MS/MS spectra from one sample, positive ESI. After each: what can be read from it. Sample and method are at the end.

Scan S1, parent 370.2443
strong (>30%): 101.0598 [C5H9O2+]
medium (5-30%): 335.1497 353.1605 317.1390 289.1441 87.0442 [C4H7O2+] 89.0598 [C4H9O2+] 113.0598 [C6H9O2+] 307.1547 335.1128 271.1334 133.0860 [C6H13O3+] 243.1386 353.1228
What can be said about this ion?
C16H36NO8+; most likely C16H32O8 as [M+NH4]+. No structure assigned. Estimated probability 0.96. tR 319 s.

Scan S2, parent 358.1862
strong (>30%): 323.1493 [C17H23O6+ (H2O + NH3 lost)] 305.1386 [C17H21O5+ (2 H2O + NH3 lost)] 277.1437 [C16H21O4+ (CH7NO3 lost)] 341.1597 [C17H25O7+ (NH3 lost)] 263.1281 [C15H19O4+ (C2H9NO3 lost)] 295.1543 [C16H23O5+ (CH5NO2 lost)] 291.1229 [C16H19O5+ (CH9NO2 lost)] 245.1176 [C15H17O3+] 259.1332 [C16H19O3+ (CH9NO4 lost)] 309.1336 [C16H21O6+ (CH7NO lost)]
medium (5-30%): 323.1127 217.1226 [C14H17O2+] 231.1383 [C15H19O2+] 281.1386 [C15H21O5+ (C2H7NO2 lost)]
What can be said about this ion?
C17H28NO7+; most likely C17H24O7 as [M+NH4]+. No structure assigned. Estimated probability 0.97. tR 349 s.
Ranked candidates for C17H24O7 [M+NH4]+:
COC(=O)CC1C(=O)OC2OC3(C)CCC4C(C)CCC1C24OO3 14%
other 86%

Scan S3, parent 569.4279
strong (>30%): 114.0915 [C6H12NO+] 569.4282 [C30H57N4O6+ precursor] 242.1754 [C13H24NO3+]
medium (5-30%): 355.2596 [C19H35N2O4+] 228.1599 [C12H22NO3+] 372.2862 [C19H38N3O4+] 468.3441 [C25H46N3O5+] 259.2019 [C13H27N2O3+] 341.2440 [C18H33N2O4+] 209.1651 [C12H21N2O+] 467.3597 [C25H47N4O4+] 354.2760 [C19H36N3O3+] 485.3703 [C25H49N4O5+ (C5H8O lost)] 129.0912 [C7H13O2+]
Annotation?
C30H57N4O6+; most likely C30H56N4O6 as [M+H]+. No structure assigned. Class: Fatty Acyls. Estimated probability 0.99. tR 421 s.
Ranked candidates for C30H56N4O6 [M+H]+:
CCCCC(=O)NCCCCCC(=O)NCCCCCC(=O)NCCCCCC(=O)NCCCCCC(=O)OC (in silico) 14%
other 86%

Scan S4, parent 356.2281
strong (>30%): 87.0442 [C4H7O2+] 89.0598 [C4H9O2+] 133.0860 [C6H13O3+] 113.0598 [C6H9O2+]
medium (5-30%): 321.1911 [C15H29O7+ (H2O + NH3 lost)] 321.1335 127.0754 [C7H11O2+] 177.1122 [C8H17O4+] 339.1447 131.0704 [C6H11O3+] 275.1278 263.1494 [C12H23O6+ (C3H11NO2 lost)] 303.1229 175.0965 [C8H15O4+]
Which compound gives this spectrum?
C15H34NO8+; most likely C15H30O8 as [M+NH4]+. No structure assigned. Estimated probability 0.96. tR 257 s.

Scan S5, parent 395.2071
strong (>30%): 121.1013 [C9H13+] 395.2075 [C21H31O7+ precursor] 171.1169 [C13H15+] 133.1013 [C10H13+] 377.1965 [C21H29O6+ (H2O lost)] 331.1908 [C20H27O4+ (CH2O2 + H2O lost)] 107.0857 [C8H11+] 378.1992 165.0913 [C10H13O2+] 119.0856 [C9H11+] 349.2016 [C20H29O5+ (CH2O2 lost)] 317.1753 [C19H25O4+ (C2H6O3 lost)] 360.1885 175.1119 [C12H15O+]
Which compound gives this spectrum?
The ion is C21H31O7+. Another ion of the same compound would help confirm this. Estimated probability 0.95. tR 492 s.

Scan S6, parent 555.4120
strong (>30%): 114.0914 [C6H12NO+] 228.1598 [C12H22NO3+] 555.4133 [C29H55N4O6+ precursor] 341.2438 [C18H33N2O4+]
medium (5-30%): 454.3279 [C24H44N3O5+] 209.1651 [C12H21N2O+] 227.1757 [C12H23N2O2+] 358.2701 [C18H36N3O4+] 340.2600 [C18H34N3O3+] 245.1862 [C12H25N2O3+] 537.4037 453.3440 [C24H45N4O4+] 96.0808 [C6H10N+] 322.2494 [C18H32N3O2+]
Best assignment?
C29H55N4O6+; most likely C29H54N4O6 as [M+H]+. No structure assigned. Estimated probability 0.91. tR 368 s.
Ranked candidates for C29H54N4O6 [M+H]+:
CCCCC(=O)NCCCCCC(=O)NCCCCCC(=O)NCCCCCC(=O)NCCCCCC(=O)O (in silico) 16%
other 84%

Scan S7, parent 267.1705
strong (>30%): 267.1703 [C14H23N2O3+ precursor] 231.1496 [C14H19N2O+ (2 H2O lost)]
medium (5-30%): 249.1597 [C14H21N2O2+ (H2O lost)] 89.0598 133.0860 205.1701 [C13H21N2+ (CH2O3 lost)] 249.1266 203.1548 [C13H19N2+ (CH2O2 + H2O lost)] 179.1185 [C10H15N2O+ (C4H8O2 lost)]
weak (<5%): 99.0805 [C6H11O+] 250.1074 222.1125 [C12H16NO3+ (C2H7N lost)] 161.0960 [C11H13O+] 151.0965
What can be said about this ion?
The ion is C14H23N2O3+. Estimated probability 1.00. tR 215 s.

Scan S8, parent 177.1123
strong (>30%): 89.0599 [C4H9O2+ (C4H8O2 lost)]
medium (5-30%): 177.1136 [C8H17O4+ precursor] 117.0548 [C5H9O3+ (C3H8O lost)] 115.0756 [C6H11O2+ (C2H6O2 lost)] 149.0237 131.0859 159.0923 99.0442 [C5H7O2+ (C3H10O2 lost)] 87.0443 [C4H7O2+ (C4H10O2 lost)] 133.0860 [C6H13O3+ (C2H4O lost)] 105.0701 [C8H9+ (H8O4 lost)] 113.0599 [C6H9O2+ (C2H8O2 lost)] 159.0807 91.0544 [C7H7+ (CH10O4 lost)]
What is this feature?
The ion is C8H17O4+. Estimated probability 1.00. tR 150 s.

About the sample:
Source given for the study: environmental samples
Instrument: Q Exactive
Study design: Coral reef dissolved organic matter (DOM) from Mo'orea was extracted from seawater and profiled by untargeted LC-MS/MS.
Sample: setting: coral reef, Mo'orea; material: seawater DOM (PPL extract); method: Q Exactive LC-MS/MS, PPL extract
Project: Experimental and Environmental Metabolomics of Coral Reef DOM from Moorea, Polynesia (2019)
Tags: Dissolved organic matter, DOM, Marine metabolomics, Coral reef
